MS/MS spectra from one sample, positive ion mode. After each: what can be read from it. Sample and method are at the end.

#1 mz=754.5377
754.5414/0.139 C42H77NO8P+ precursor
185.0771/0.045
184.0735/1.000 C5H15NO4P+
125.0003/0.094 C2H6O4P+
86.0971/0.198 C5H12N+
60.0817/0.028
59.0613/0.051
What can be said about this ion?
PC 34:4, C42H76NO8P, [M+H]+; phosphatidylcholine by its class-specific fragments. RT 343 s.

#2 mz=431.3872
431.3857/0.241 C29H51O2+ precursor
205.1227/0.032
166.0943/0.103
165.0910/1.000 C10H13O2+
164.0831/0.116 C10H12O2+•
137.0966/0.044
136.0885/0.020
135.0808/0.023
119.0859/0.069
111.1172/0.043 C8H15+
97.1017/0.059 C7H13+
85.1018/0.026 C6H13+
83.0862/0.071 C6H11+
71.0863/0.042 C5H11+
69.0706/0.067
57.0708/0.037 C4H9+
Annotation?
[M+H]+ of alpha-Tocopherol (C29H50O2); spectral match. CC(CCCC(C)C)CCCC(C)CCCC1(C)CCc2c(C)c(O)c(C)c(C)c2O1 The spectrum does not place double bonds or branches. Compound class: Lipids and lipid-like molecules / Prenol lipids. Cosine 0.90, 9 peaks. RT 460 s.

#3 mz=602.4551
602.4534/0.614 C33H65NO6P+ precursor
393.2595/0.141
392.2563/1.000 C19H39NO5P+
374.2474/0.159 C19H37NO4P+
360.2319/0.130 C18H35NO4P+
316.2410/0.111
299.2148/0.150
263.2376/0.134 C18H31O+
162.0324/0.109 C5H9NO3P+
118.0500/0.266 C4H8NO3+
109.1022/0.151 C8H13+
95.0860/0.311 C7H11+
86.0247/0.155 C3H4NO2+
85.1022/0.119 C6H13+
83.0865/0.108 C6H11+
81.0704/0.237 C6H9+
76.0402/0.124 C2H6NO2+
71.0862/0.261 C5H11+
69.0710/0.131 C5H9+
67.0549/0.166 C5H7+
59.0613/0.176
57.0707/0.270 C4H9+
What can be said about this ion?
Formula only (level 4): ion C33H65NO6P+; adduct uncertain. RT 600 s.

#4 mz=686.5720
387.2897/0.612 C25H39O3+
339.2895/1.000 C21H39O3+
313.2531/0.332 C22H33O+
135.1173/0.187 C10H15+
131.0859/0.196 C10H11+
121.1017/0.270 C9H13+
119.0862/0.252 C9H11+
109.1014/0.222 C8H13+
107.0861/0.233 C8H11+
105.0705/0.246 C8H9+
102.1283/0.290
95.0861/0.466 C7H11+
93.0706/0.361 C7H9+
91.0583/0.191
91.0545/0.188 C7H7+
83.0862/0.250 C6H11+
81.0706/0.469 C6H9+
79.0549/0.278 C6H7+
73.0476/0.263
69.0707/0.350 C5H9+
67.0550/0.430 C5H7+
59.0612/0.328
What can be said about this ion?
Composition C43H76NO5+; not identified further. Likely class: Glycerolipids. RT 631 s.

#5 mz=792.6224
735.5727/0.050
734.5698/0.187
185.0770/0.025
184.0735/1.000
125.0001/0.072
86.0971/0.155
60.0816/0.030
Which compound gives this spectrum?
Not annotated. RT 513 s.

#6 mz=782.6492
765.6417/0.053
764.6412/0.218 C46H86NO7+
641.5834/0.034
603.5933/0.044
602.5873/0.182 C40H76NO2+
584.5761/0.060
280.2632/0.087 C18H34NO+
264.2687/0.021
263.2564/0.099
262.2528/1.000 C18H32N+
250.2526/0.071 C17H32N+
184.0734/0.207 C9H12O4+•
95.0863/0.032
93.0704/0.022
86.0970/0.055 C5H12N+
82.0658/0.066 C5H8N+
81.0706/0.036
79.0547/0.024
59.0612/0.032
What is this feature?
C46H88NO8+; most likely C46H87NO8 as [M+H]+. No structure assigned. Likely class: Sphingolipids. RT 643 s.

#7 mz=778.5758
637.5547/0.057
418.3080/0.039
392.2946/0.131
388.2918/0.039
387.2881/0.296
361.2745/0.057 C23H37O3+
184.0735/0.356 C5H15NO4P+
116.1437/1.000 C7H18N+
107.0860/0.046 C8H11+
105.0707/0.035
95.0862/0.048 C7H11+
93.0703/0.040
91.0548/0.095 C7H7+
86.0970/0.055 C5H12N+
83.0863/0.034
81.0707/0.090 C6H9+
79.0550/0.043 C6H7+
74.0971/0.050 C4H12N+
69.0706/0.033
67.0550/0.112 C5H7+
59.0612/0.033
59.0500/0.035
What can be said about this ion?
Composition C45H81NO7P+; not identified further. Likely class: Glycerophospholipids. RT 619 s.

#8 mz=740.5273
600.5064/0.287
599.5035/1.000 C39H67O4+
313.2737/0.309 C19H37O3+
203.1794/0.046 C15H23+
133.1013/0.083 C10H13+
123.1170/0.053 C9H15+
119.0859/0.108 C9H11+
117.0702/0.046 C9H9+
109.1016/0.105 C8H13+
107.0862/0.044 C8H11+
105.0703/0.103 C8H9+
95.0861/0.221 C7H11+
93.0704/0.108 C7H9+
91.0548/0.187 C7H7+
85.1018/0.098
83.0861/0.074
81.0706/0.171
79.0549/0.114
71.0863/0.158
69.0706/0.070
67.0550/0.169
57.0707/0.142
What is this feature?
Tentative: PE 36:4 (C41H74NO8P, [M+H]+). Sum composition; the individual chains are not resolved. RT 459 s.

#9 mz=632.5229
615.4963/0.056
597.4865/0.066 C39H65O4+
338.2771/0.053
337.2736/0.416 C21H37O3+
335.2579/0.156 C21H35O3+
261.2216/0.074 C18H29O+
135.1170/0.045 C10H15+
121.1014/0.070 C9H13+
109.1015/0.077 C8H13+
107.0860/0.071 C8H11+
97.1016/0.048 C7H13+
95.0861/0.159 C7H11+
93.0704/0.117 C7H9+
91.0547/0.056 C7H7+
89.1158/0.055
88.1127/1.000
83.0862/0.080 C6H11+
81.0705/0.196 C6H9+
79.0549/0.079 C6H7+
71.0863/0.063 C5H11+
69.0706/0.109 C5H9+
67.0550/0.173 C5H7+
Which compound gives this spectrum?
Composition C39H70NO5+; not identified further. RT 511 s.

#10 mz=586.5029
586.5039/0.206 C34H68NO6+ precursor
568.4890/0.094
550.4747/0.087
549.4673/0.429
548.4639/0.517
526.4879/0.073 C32H64NO4+
510.4889/0.747 C32H64NO3+
492.4776/0.070 C32H62NO2+
300.2899/0.223 C18H38NO2+
298.2749/0.161 C18H36NO2+
282.2785/0.342 C18H36NO+
280.2642/0.093 C18H34NO+
264.2693/0.235 C18H34N+
118.0505/0.096 C4H8NO3+
95.0862/0.135 C7H11+
88.1127/1.000 C5H14N+
81.0708/0.071 C6H9+
71.0863/0.083 C5H11+
69.0707/0.158 C5H9+
60.0452/0.317 C2H6NO+
59.0612/0.905
57.0707/0.086 C4H9+
Annotation?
C34H68NO6+; most likely C34H67NO6 as [M+H]+. No structure assigned. RT 422 s.

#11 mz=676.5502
659.5232/0.095 C41H71O6+
599.5032/0.209 C39H67O4+
380.2901/0.106
379.2845/1.000 C23H39O4+
263.2382/0.102 C18H31O+
245.2266/0.036
147.1174/0.073 C11H15+
133.1020/0.067 C10H13+
123.1175/0.099 C9H15+
121.1019/0.065 C9H13+
119.0865/0.066 C9H11+
109.1017/0.178 C8H13+
107.0857/0.048 C8H11+
105.0707/0.036
95.0861/0.329 C7H11+
93.0703/0.120 C7H9+
91.0551/0.069 C7H7+
83.0865/0.075 C6H11+
81.0706/0.369 C6H9+
79.0552/0.061 C6H7+
69.0708/0.062 C5H9+
67.0550/0.354 C5H7+
What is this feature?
Tentative composition C41H74NO6+. RT 628 s.

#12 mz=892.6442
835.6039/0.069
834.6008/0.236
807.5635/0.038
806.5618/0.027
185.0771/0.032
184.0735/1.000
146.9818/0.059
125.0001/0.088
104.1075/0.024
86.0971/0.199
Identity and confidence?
Not annotated. RT 462 s.

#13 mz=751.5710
751.5724/1.000 C41H81N2NaO6P+ precursor
693.5034/0.108
692.4982/0.355 C38H72NNaO6P+
569.5113/0.235
568.5066/0.746
528.5133/0.042
308.2957/0.031
184.0737/0.016
146.9819/0.419 C2H5NaO4P+
88.1127/0.048 C5H14N+
86.0971/0.517 C5H12N+
71.0737/0.068
What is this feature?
Composition C41H81N2NaO6P+; not identified further. Likely class: Sphingolipids. RT 428 s.

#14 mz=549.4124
549.4128/1.000 C31H58NaO6+ precursor
405.2989/0.038 C23H42NaO4+
383.3151/0.057
378.2705/0.013
377.2660/0.079 C21H38NaO4+
356.2871/0.018
355.2841/0.111
156.1463/0.006
155.1431/0.084 C10H19O+
137.1323/0.019 C10H17+
127.1119/0.062 C8H15O+
109.1014/0.021 C8H13+
102.1284/0.032
95.0861/0.068 C7H11+
91.9361/0.008
88.1128/0.011
85.1018/0.064 C6H13+
81.0705/0.065 C6H9+
71.0863/0.081 C5H11+
69.0706/0.006 C5H9+
67.0550/0.026 C5H7+
57.0707/0.090 C4H9+
Which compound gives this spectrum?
C31H58NaO6+; most likely C31H58O6 as [M+Na]+. No structure assigned. Likely class: Glycerolipids. RT 434 s.

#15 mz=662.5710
645.5426/0.354
628.5386/0.244
627.5347/0.487 C41H71O4+
607.3919/0.425
551.3306/0.302
495.2662/1.000
439.2029/0.483
383.1411/0.427
365.3046/0.889 C23H41O3+
337.2740/0.948 C21H37O3+
327.0780/0.452
121.1015/0.262 C9H13+
109.1016/0.370 C8H13+
107.0859/0.201 C8H11+
95.0861/0.758 C7H11+
93.0705/0.290 C7H9+
83.0862/0.348 C6H11+
81.0706/0.861 C6H9+
69.0706/0.416 C5H9+
67.0550/0.598 C5H7+
59.0612/0.410
57.0707/0.209 C4H9+
What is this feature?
diacylglycerol; DG 18:2_20:2; C41H72O5; [M+NH4]+. RT 641 s.

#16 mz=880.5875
821.5920/0.026
604.5385/0.233
603.5350/1.000 C39H71O4+
568.3397/0.044
341.3045/0.030
184.0735/0.417 C5H15NO4P+
125.0000/0.037
123.1170/0.051 C9H15+
109.1016/0.107 C8H13+
107.0861/0.029
97.1018/0.080 C7H13+
95.0861/0.240 C7H11+
93.0704/0.050 C7H9+
91.0547/0.031
86.0970/0.078
85.1018/0.069 C6H13+
83.0863/0.083 C6H11+
81.0706/0.255 C6H9+
79.0548/0.051 C6H7+
71.0863/0.112 C5H11+
69.0707/0.065 C5H9+
67.0550/0.166 C5H7+
What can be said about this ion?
Composition C45H87NO13P+; not identified further. RT 445 s.

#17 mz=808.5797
808.5820/0.462 C44H84NNaO8P+ precursor
750.5123/0.033
749.5098/0.102 C41H75NaO8P+
626.5179/0.049
625.5171/0.150
604.5435/0.023
603.5325/0.067
184.0734/1.000
146.9818/0.730 C2H5NaO4P+
125.0000/0.088
109.1014/0.038
95.0861/0.086 C7H11+
93.0702/0.025
86.0970/0.435 C5H12N+
83.0859/0.023
81.0705/0.107 C6H9+
71.0861/0.042 C5H11+
71.0737/0.050
69.0704/0.029
67.0549/0.076 C5H7+
60.0814/0.029
57.0705/0.035
What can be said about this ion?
Tentative composition C44H84NNaO8P+. RT 547 s.

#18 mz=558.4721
558.4680/0.052
397.3315/0.175 C24H45O4+
384.3209/0.064
383.3157/0.412 C23H43O4+
370.3042/0.139
369.3002/1.000 C22H41O4+
355.2845/0.224 C21H39O4+
155.1431/0.256 C10H19O+
141.1273/0.131 C9H17O+
137.1332/0.023
127.1123/0.079 C8H15O+
123.1171/0.027
95.0861/0.251 C7H11+
88.1127/0.245
85.1019/0.176 C6H13+
83.0862/0.023
81.0706/0.283 C6H9+
71.0863/0.421 C5H11+
69.0709/0.038
67.0550/0.103 C5H7+
59.0612/0.248
57.0708/0.315 C4H9+
Identity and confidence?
Composition C32H64NO6+; not identified further. Likely class: Glycerolipids. RT 486 s.

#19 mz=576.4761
576.4750/1.000 C32H67NO5P+ precursor
558.4653/0.093 C32H65NO4P+
544.4537/0.031 C31H63NO4P+
366.2797/0.071 C18H41NO4P+
348.2681/0.122 C18H39NO3P+
334.2504/0.098 C17H37NO3P+
316.2402/0.129
298.2303/0.087
280.2639/0.090 C18H34NO+
262.2527/0.036 C18H32N+
111.1173/0.064 C8H15+
97.1019/0.087 C7H13+
95.0861/0.085 C7H11+
83.0862/0.087 C6H11+
81.0706/0.088 C6H9+
78.0112/0.086
74.0608/0.246 C3H8NO+
71.0863/0.088 C5H11+
69.0706/0.083 C5H9+
67.0549/0.080 C5H7+
60.0452/0.170 C2H6NO+
57.0707/0.066 C4H9+
Best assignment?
Best formula C32H66NO5P as [M+H]+; not identified further. RT 413 s.

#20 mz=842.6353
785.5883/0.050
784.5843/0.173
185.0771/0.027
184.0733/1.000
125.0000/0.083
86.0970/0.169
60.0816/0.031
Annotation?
No annotation. RT 456 s.

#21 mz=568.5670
568.5666/1.000 C36H74NO3+ precursor
330.3375/0.030 C20H44NO2+
313.3291/0.058
312.3616/0.012
312.3263/0.354 C20H42NO+
312.2937/0.019
311.2945/0.308 C20H39O2+
302.3064/0.020 C18H40NO2+
285.3001/0.034
284.2949/0.293 C18H38NO+
284.2672/0.028
283.2630/0.327 C18H35O2+
102.0917/0.102
95.0865/0.014
88.0763/0.131
85.1020/0.037 C6H13+
73.0293/0.017 C3H5O2+
71.0862/0.056 C5H11+
70.0658/0.070
69.0707/0.018 C5H9+
59.0612/0.252
57.0708/0.054 C4H9+
Which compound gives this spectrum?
Composition C36H74NO3+; not identified further. Likely class: Fatty Acyls. RT 593 s.

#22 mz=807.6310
807.6349/1.000 C45H89N2NaO6P+ precursor
749.5661/0.101
748.5612/0.345 C42H80NNaO6P+
625.5715/0.207
624.5691/0.767
584.5758/0.041
364.3594/0.034 C24H46NO+
184.0737/0.096
146.9818/0.447
95.0864/0.027
86.0970/0.516 C5H12N+
81.0708/0.024
71.0737/0.083
67.0551/0.026
Best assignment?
Composition C45H89N2NaO6P+; not identified further. RT 628 s.

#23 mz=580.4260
580.4263/0.715 C30H64NO5P2+ precursor
563.4183/0.221
562.4154/1.000 C30H62NO4P2+
370.2277/0.588 C16H38NO4P2+
352.2169/0.514 C16H36NO3P2+
334.2065/0.064
316.2405/0.222
298.2301/0.074
120.0214/0.067
109.1017/0.069 C8H13+
108.0216/0.281
97.1018/0.055 C7H13+
95.0861/0.158 C7H11+
85.1019/0.070 C6H13+
83.0861/0.073 C6H11+
81.0706/0.122 C6H9+
78.0112/0.477
71.0863/0.136 C5H11+
69.0707/0.097 C5H9+
67.0549/0.080 C5H7+
60.0452/0.070 C2H6NO+
57.0708/0.146 C4H9+
What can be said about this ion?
Level 4: C30H63NO5P2 | [M+H]+. RT 482 s.

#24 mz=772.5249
186.0781/0.031
185.0771/0.146
184.0735/1.000
125.0001/0.105
87.1004/0.024
86.0971/0.189 C5H12N+
60.0816/0.035
Identity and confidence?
Composition C43H76NNaO7P+; not identified further. Likely class: Glycerophospholipids. This ion alone may not settle the call. RT 516 s.

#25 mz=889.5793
831.5643/0.062
806.5598/0.077
630.5541/0.273
629.5504/1.000 C41H73O4+
341.3055/0.057 C21H41O3+
184.0740/0.096
146.9818/0.150
121.1012/0.055 C9H13+
109.1015/0.118 C8H13+
107.0861/0.080 C8H11+
97.1016/0.047 C7H13+
95.0862/0.247 C7H11+
93.0704/0.174 C7H9+
91.0548/0.075 C7H7+
86.0971/0.100
85.1018/0.114 C6H13+
83.0862/0.074 C6H11+
81.0705/0.210 C6H9+
79.0549/0.070 C6H7+
71.0864/0.142 C5H11+
69.0708/0.089 C5H9+
67.0549/0.135 C5H7+
What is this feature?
C47H86O13P+; most likely C47H85O13P as [M+H]+. No structure assigned. Likely class: Glycerophospholipids. RT 474 s.

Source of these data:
Sample origin: Homo sapiens
Preparation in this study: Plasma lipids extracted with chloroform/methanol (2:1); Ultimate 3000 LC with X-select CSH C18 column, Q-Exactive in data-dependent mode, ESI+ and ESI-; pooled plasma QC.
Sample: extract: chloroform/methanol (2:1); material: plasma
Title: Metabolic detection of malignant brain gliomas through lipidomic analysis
